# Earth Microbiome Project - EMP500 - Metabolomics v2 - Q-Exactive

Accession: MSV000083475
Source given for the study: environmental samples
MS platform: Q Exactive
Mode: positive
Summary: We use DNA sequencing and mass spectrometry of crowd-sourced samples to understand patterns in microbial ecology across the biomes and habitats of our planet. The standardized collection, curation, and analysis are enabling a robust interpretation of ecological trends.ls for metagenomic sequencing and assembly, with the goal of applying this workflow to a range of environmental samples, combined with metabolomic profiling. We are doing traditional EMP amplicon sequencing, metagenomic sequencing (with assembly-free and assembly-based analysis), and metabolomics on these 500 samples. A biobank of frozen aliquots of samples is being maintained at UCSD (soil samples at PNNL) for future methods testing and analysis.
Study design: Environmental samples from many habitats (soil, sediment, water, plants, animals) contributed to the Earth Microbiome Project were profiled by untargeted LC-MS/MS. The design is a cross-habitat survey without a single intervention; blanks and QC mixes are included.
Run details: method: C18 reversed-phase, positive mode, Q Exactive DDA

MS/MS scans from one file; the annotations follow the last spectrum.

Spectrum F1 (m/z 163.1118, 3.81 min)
163.1117	100.0% <C11H15O+ (precursor)>
145.1012	66.8% <C11H13+ (H2O lost)>
121.1011	25.4% <C9H13+ (C2H2O lost)>
107.0855	23.3% <C8H11+ (C3H4O lost)>
93.0699	22.8% <C7H9+ (C4H6O lost)>
135.1167	14.5% <C10H15+ (CO lost)>
105.0700	13.5% <C8H9+ (C3H6O lost)>
81.0701	9.4% <C6H9+ (C5H6O lost)>
105.0335	9.4% <C7H5O+ (C4H10 lost)>
117.0698	8.8% <C9H9+ (C2H6O lost)>
119.0854	7.4% <C9H11+ (C2H4O lost)>
69.0338	6.7% <C4H5O+ (C7H10 lost)>
79.0545	6.5% <C6H7+ (C5H8O lost)>
130.0777	5.6%
Spectrum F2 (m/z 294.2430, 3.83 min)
294.2429	100.0% <C18H32NO2+ (precursor)>
166.1228	15.7% <C10H16NO+ (C8H16O lost)>
234.2221	6.6% <C16H28N+ (C2H4O2 lost)>
84.0809	5.0% <C5H10N+>
96.0808	4.4% <C6H10N+ (C12H22O2 lost)>
95.0855	3.6% <C7H11+ (C11H21NO2 lost)>
252.2324	3.2% <C16H30NO+ (C2H2O lost)>
81.0701	2.9% <C6H9+>
276.2325	2.7% <C18H30NO+ (H2O lost)>
155.0626	2.3%
69.0702	2.2% <C5H9+>
120.0809	2.2% <C8H10N+ (C10H22O2 lost)>
276.2032	2.0%
129.1023	1.9%
Spectrum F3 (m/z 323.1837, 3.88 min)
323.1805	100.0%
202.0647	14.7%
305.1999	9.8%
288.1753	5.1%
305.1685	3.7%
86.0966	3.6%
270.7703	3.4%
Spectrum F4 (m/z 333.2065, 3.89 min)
333.2064	100.0% <C20H29O4+ (precursor)>
315.1951	85.0% <C20H27O3+ (H2O lost)>
297.1846	44.3% <C20H25O2+ (2 H2O lost)>
203.1430	43.9% <C14H19O+ (C6H10O3 lost)>
105.0699	40.9% <C8H9+>
117.0697	35.9% <C9H9+>
81.0700	34.6% <C6H9+>
93.0699	34.3% <C7H9+>
189.1267	34.3% <C13H17O+ (C7H12O3 lost)>
135.0804	33.0% <C9H11O+ (C11H18O3 lost)>
269.1893	30.0% <C19H25O+ (CH2O2 + H2O lost)>
163.1118	27.7%
131.0857	27.1% <C10H11+>
181.0856	26.8%
Spectrum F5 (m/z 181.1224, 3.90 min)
163.1117	100.0% <C11H15O+ (H2O lost)>
121.1011	65.4% <C9H13+ (C2H4O2 lost)>
135.1167	58.9% <C10H15+ (CH2O2 lost)>
181.1221	56.9% <C11H17O2+ (precursor)>
57.0340	41.6%
145.1012	37.4% <C11H13+ (2 H2O lost)>
107.0855	35.6% <C8H11+ (C3H6O2 lost)>
109.0648	33.3%
93.0699	32.7% <C7H9+ (C4H8O2 lost)>
95.0855	21.9% <C7H11+ (C4H6O2 lost)>
119.0855	21.3% <C9H11+ (C2H6O2 lost)>
81.0700	14.3% <C6H9+ (C5H8O2 lost)>
79.0544	11.0% <C6H7+ (C5H10O2 lost)>
121.0646	10.1% <C8H9O+ (C3H8O lost)>
Spectrum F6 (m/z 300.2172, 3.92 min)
85.0285	100.0% <C4H5O2+>
241.1434	13.4% <C13H21O4+ (C3H9N lost)>
60.0813	8.8% <C3H10N+>
186.1277	8.4% <C13H16N+ (C3H14O4 lost)>
96.0808	7.3% <C6H10N+>
139.1118	6.4% <C9H15O+ (C7H15NO3 lost)>
69.0703	4.9% <C5H9+>
191.1067	4.0%
160.1134	2.6%
157.0508	2.5%
144.1025	2.4%
70.0654	2.3%
282.1920	2.2%
111.1172	2.0%
Spectrum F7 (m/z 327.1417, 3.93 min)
327.1414	100.0% <C14H24NaO7+ (precursor)>
241.1047	27.5% <C10H18NaO5+ (C4H6O2 lost)>
209.0784	25.0% <C9H14NaO4+ (C5H10O3 lost)>
227.0890	11.6% <C9H16NaO5+ (C5H8O2 lost)>
141.0522	5.3% <C5H10NaO3+ (C9H14O4 lost)>
223.0942	4.7% <C10H16NaO4+ (C4H8O3 lost)>
123.0414	1.1%
127.0368	0.8%
89.0598	0.7%
Spectrum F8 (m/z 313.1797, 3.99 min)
313.1796	100.0% <C20H25O3+ (precursor)>
253.1585	76.9% <C18H21O+ (C2H4O2 lost)>
295.1704	52.8%
267.1742	30.9% <C19H23O+ (CH2O2 lost)>
197.0961	21.1% <C14H13O+ (C6H12O2 lost)>
251.1434	18.7% <C18H19O+ (C2H6O2 lost)>
155.0855	18.7% <C12H11+ (C8H14O3 lost)>
147.0808	17.2% <C10H11O+ (C10H14O2 lost)>
105.0699	16.4% <C8H9+>
169.1008	13.6% <C13H13+ (C7H12O3 lost)>
277.1585	11.3% <C20H21O+ (2 H2O lost)>
143.0858	11.2% <C11H11+ (C9H14O3 lost)>
201.1269	10.8% <C14H17O+ (C6H8O2 lost)>
119.0852	9.9% <C9H11+ (C11H14O3 lost)>
Spectrum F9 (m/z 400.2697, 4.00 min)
400.2696	100.0% <C21H38NO6+ (precursor)>
85.0285	64.0% <C4H5O2+>
295.1905	34.3% <C17H27O4+ (C4H11NO2 lost)>
175.1481	25.8% <C13H19+>
193.1585	24.9% <C13H21O+>
60.0812	13.0% <C3H10N+>
151.1483	11.4% <C11H19+>
149.1326	8.7% <C11H17+>
109.1012	6.9% <C8H13+>
144.1016	6.6% <C7H14NO2+>
95.0857	6.4% <C7H11+>
81.0701	5.5% <C6H9+>
86.0965	5.3% <C5H12N+>
91.8668	4.7%
Spectrum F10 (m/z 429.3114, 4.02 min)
429.3115	100.0% <C26H41N2O3+ (precursor)>
138.1277	44.8% <C9H16N+>
201.1272	39.1% <C14H17O+>
159.1168	33.7% <C12H15+>
355.2745	29.0% <C23H35N2O+ (C3H6O2 lost)>
145.0651	21.2% <C10H9O+>
107.0855	17.5% <C8H11+>
70.0655	14.3% <C4H8N+>
159.0804	12.3% <C11H11O+>
173.1318	9.9% <C13H17+>
181.1335	9.6% <C10H17N2O+>
84.0808	9.3% <C5H10N+>
107.0492	8.6% <C7H7O+>
194.1539	8.3% <C12H20NO+>
Spectrum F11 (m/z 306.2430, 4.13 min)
306.2430	100.0% <C19H32NO2+ (precursor)>
246.2218	18.6% <C17H28N+ (C2H4O2 lost)>
192.1017	11.8% <C11H14NO2+ (C8H18 lost)>
105.0699	11.7% <C8H9+>
264.2323	9.4% <C17H30NO+ (C2H2O lost)>
102.0550	8.4% <C4H8NO2+>
95.0857	5.5% <C7H11+>
70.0654	3.4% <C4H8N+>
109.1013	3.1% <C8H13+ (C11H19NO2 lost)>
67.0545	2.9% <C5H7+>
69.0702	2.8% <C5H9+>
86.0964	2.8% <C5H12N+>
91.0543	2.3% <C7H7+>
81.0697	2.0% <C6H9+>
Spectrum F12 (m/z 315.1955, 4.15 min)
315.1949	100.0% <C20H27O3+ (precursor)>
297.1843	41.6% <C20H25O2+ (H2O lost)>
71.0859	30.4% <C5H11+>
99.0805	20.9% <C6H11O+>
181.1008	20.8% <C14H13+ (C6H14O3 lost)>
199.1118	18.5% <C14H15O+ (C6H12O2 lost)>
117.0698	18.2% <C9H9+ (C11H18O3 lost)>
129.0700	16.1% <C10H9+ (C10H18O3 lost)>
157.1011	15.8% <C12H13+ (C8H14O3 lost)>
269.1892	15.7% <C19H25O+ (CH2O2 lost)>
201.0908	14.3% <C13H13O2+ (C7H14O lost)>
231.1378	13.6% <C15H19O2+ (C5H8O lost)>
155.0855	13.3% <C12H11+ (C8H16O3 lost)>
255.1743	12.1% <C18H23O+ (C2H4O2 lost)>
Spectrum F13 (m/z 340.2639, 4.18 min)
340.2635	100.0% <C23H34NO+ (precursor)>
163.1357	22.3% <C11H17N+•>
246.1850	14.2% <C16H24NO+ (C7H10 lost)>
322.2524	7.9% <C23H32N+ (H2O lost)>
176.1433	5.5% <C12H18N+ (C11H16O lost)>
162.1274	4.0% <C11H16N+ (C12H18O lost)>
164.1439	2.8% <C11H18N+ (C12H16O lost)>
124.1122	2.5% <C8H14N+>
136.1121	2.4% <C9H14N+>
174.1275	2.2% <C12H16N+ (C11H18O lost)>
93.0696	2.1% <C7H9+>
148.1122	2.1% <C10H14N+ (C13H20O lost)>
95.0856	1.8% <C7H11+>
135.1044	1.8%
Spectrum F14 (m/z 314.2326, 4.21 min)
85.0285	100.0% <C4H5O2+>
314.2315	49.6% <C17H32NO4+ (precursor)>
153.1273	15.9% <C10H17O+ (C7H15NO3 lost)>
60.0813	10.8% <C3H10N+>
255.1586	10.7% <C14H23O4+ (C3H9N lost)>
69.0703	6.0% <C5H9+>
81.0701	5.2% <C6H9+>
109.1008	4.0%
135.1160	3.8%
144.1012	3.0%
111.1162	2.9%
107.0854	2.1%
Spectrum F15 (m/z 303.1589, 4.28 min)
85.0285	100.0% <C4H5O2+>
303.1577	72.1% <C18H23O4+ (precursor)>
86.0318	35.3%
159.1168	31.3% <C12H15+ (C6H8O4 lost)>
285.1479	28.6% <C18H21O3+ (H2O lost)>
119.0855	23.9% <C9H11+ (C9H12O4 lost)>
243.1374	19.3% <C16H19O2+ (C2H4O2 lost)>
229.1226	18.6% <C15H17O2+ (C3H6O2 lost)>
135.0804	18.6% <C9H11O+ (C9H12O3 lost)>
177.1272	16.2% <C12H17O+ (C6H6O3 lost)>
177.0912	14.7% <C11H13O2+ (C7H10O2 lost)>
60.0812	14.5%
187.1118	12.8% <C13H15O+ (C5H8O3 lost)>
245.1172	12.7% <C15H17O3+ (C3H6O lost)>
Spectrum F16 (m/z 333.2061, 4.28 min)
151.1117	100.0% <C10H15O+ (C10H14O3 lost)>
121.0647	84.6% <C8H9O+>
333.2056	48.0% <C20H29O4+ (precursor)>
315.1958	37.1% <C20H27O3+ (H2O lost)>
149.0597	33.6% <C9H9O2+ (C11H20O2 lost)>
81.0699	21.8% <C6H9+>
95.0491	21.1% <C6H7O+>
297.1860	20.3% <C20H25O2+ (2 H2O lost)>
93.0700	19.7% <C7H9+>
107.0492	17.7% <C7H7O+>
69.0702	17.6% <C5H9+>
79.0543	16.1% <C6H7+>
133.0648	16.0% <C9H9O+>
203.1431	16.0% <C14H19O+ (C6H10O3 lost)>
Spectrum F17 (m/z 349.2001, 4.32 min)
349.2022	100.0% <C20H29O5+ (precursor)>
313.1804	14.1% <C20H25O3+ (2 H2O lost)>
331.1890	13.7%
71.0859	10.6% <C5H11+>
99.0805	9.5% <C6H11O+>
93.0698	7.7% <C7H9+>
121.0648	7.0% <C8H9O+>
177.1274	6.9% <C12H17O+ (C8H12O4 lost)>
79.0544	6.6% <C6H7+>
81.0699	6.2% <C6H9+>
95.0856	6.1% <C7H11+>
151.1118	6.0% <C10H15O+ (C10H14O4 lost)>
205.1223	5.6% <C13H17O2+ (C7H12O3 lost)>
107.0491	5.2% <C7H7O+>
Spectrum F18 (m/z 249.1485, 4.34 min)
137.0597	100.0% <C8H9O2+ (C7H12O lost)>
107.0855	27.6% <C8H11+ (C7H10O3 lost)>
249.1458	15.4% <C15H21O3+ (precursor)>
81.0701	14.2% <C6H9+ (C9H12O3 lost)>
185.1327	11.7% <C14H17+ (CH2O2 + H2O lost)>
79.0544	11.3% <C6H7+ (C9H14O3 lost)>
111.0441	8.3% <C6H7O2+ (C9H14O lost)>
109.0648	7.8% <C7H9O+ (C8H12O2 lost)>
203.1426	7.5% <C14H19O+ (CH2O2 lost)>
119.0853	7.3% <C9H11+ (C6H10O3 lost)>
125.0596	6.2% <C7H9O2+ (C8H12O lost)>
143.0853	5.7% <C11H11+ (C4H10O3 lost)>
95.0855	5.7% <C7H11+ (C8H10O3 lost)>
93.0701	5.7% <C7H9+ (C8H12O3 lost)>
Spectrum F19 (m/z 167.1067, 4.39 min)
69.0338	100.0% <C4H5O+ (C6H10O lost)>
167.1066	83.6% <C10H15O2+ (precursor)>
93.0699	75.7% <C7H9+ (C3H6O2 lost)>
149.0961	73.2% <C10H13O+ (H2O lost)>
121.1011	62.8% <C9H13+ (CH2O2 lost)>
131.0855	62.6% <C10H11+ (2 H2O lost)>
97.0284	50.7% <C5H5O2+ (C5H10 lost)>
111.0440	49.9% <C6H7O2+ (C4H8 lost)>
55.0547	46.9% <C4H7+ (C6H8O2 lost)>
121.0648	43.6% <C8H9O+ (C2H6O lost)>
81.0700	40.2% <C6H9+ (C4H6O2 lost)>
79.0544	37.0% <C6H7+ (C4H8O2 lost)>
84.9598	24.3%
69.0702	22.9% <C5H9+ (C5H6O2 lost)>
Spectrum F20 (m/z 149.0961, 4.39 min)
149.0961	100.0% <C10H13O+ (precursor)>
131.0855	87.1% <C10H11+ (H2O lost)>
93.0699	59.6% <C7H9+ (C3H4O lost)>
121.1011	32.8% <C9H13+ (CO lost)>
121.0648	30.9% <C8H9O+ (C2H4 lost)>
91.0542	29.4% <C7H7+ (C3H6O lost)>
79.0544	18.0% <C6H7+ (C4H6O lost)>
69.0338	14.1% <C4H5O+ (C6H8 lost)>
107.0855	11.3% <C8H11+ (C2H2O lost)>
67.0546	10.1% <C5H7+ (C5H6O lost)>
105.0699	9.0% <C8H9+ (C2H4O lost)>
105.0335	8.0% <C7H5O+ (C3H8 lost)>
81.0700	7.7% <C6H9+ (C4H4O lost)>
129.0698	6.2%

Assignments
F1 (163.1118): The ion is C11H15O+.
F2 (294.2430): The ion is C18H32NO2+.
F3 (323.1837): Unknown.
F4 (333.2065): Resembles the [M+H-H2O]+ spectrum of Prostaglandin A1 (CCCCCC(O)C=CC1C=CC(=O)C1CCCCCCC(=O)O, m/z 319.2268); the precursor differs by +O -H2. That gives C20H29O4+. The link is tentative.
F5 (181.1224): Formula C11H16O2, ion [M+H]+. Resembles Dihydroactinidiolide (CC1(C)CCCC2(C)OC(=O)C=C12) but not peak for peak; possibly an isomer. Compound class: Organoheterocyclic compounds > Benzofurans.
F6 (300.2172): Lipid: CAR 9:1 (C16H29NO4, [M+H]+).
F7 (327.1417): Likely formula C14H24O7 ([M+Na]+, ion C14H24NaO7+). (p = 0.98)
F8 (313.1797): The ion is C20H25O3+. (p = 1.00).
Ranked candidates: 0.20 trenbolone acetate, CC(=O)OC1CCC2C3CCC4=CC(=O)CCC4=C3C=CC12C as [M+H]+ | 0.04 CCCCCC#CCC1C=CC(=O)C1=CC1OC1CCCC(=O)O as [M+H-H2O]+ | 0.76 other
F9 (400.2697): [M+H]+ of CAR 14:2;O2, C21H37NO6 (rule-based lipid annotation). The places of the oxygens and of any double bond are not determined.
F10 (429.3114): The ion is C26H41N2O3+.
F11 (306.2430): The ion is C19H32NO2+.
F12 (315.1955): The ion is C20H27O3+. (p = 1.00)
F13 (340.2639): Likely formula C23H33NO ([M+H]+, ion C23H34NO+). (p = 0.77)
F14 (314.2326): Lipid: CAR 10:1 (C17H31NO4, [M+H]+). The chain is known only by its carbons and double bonds.
F15 (303.1589): The ion is C18H23O4+. (p = 0.99)
F16 (333.2061): The ion is C20H29O4+.
F17 (349.2001): The ion is best explained as C20H29O5+.
F18 (249.1485): Likely formula C15H20O3 ([M+H]+, ion C15H21O3+). (p = 0.79)
F19 (167.1067): The ion is C10H15O2+.
F20 (149.0961): The ion is C10H13O+.
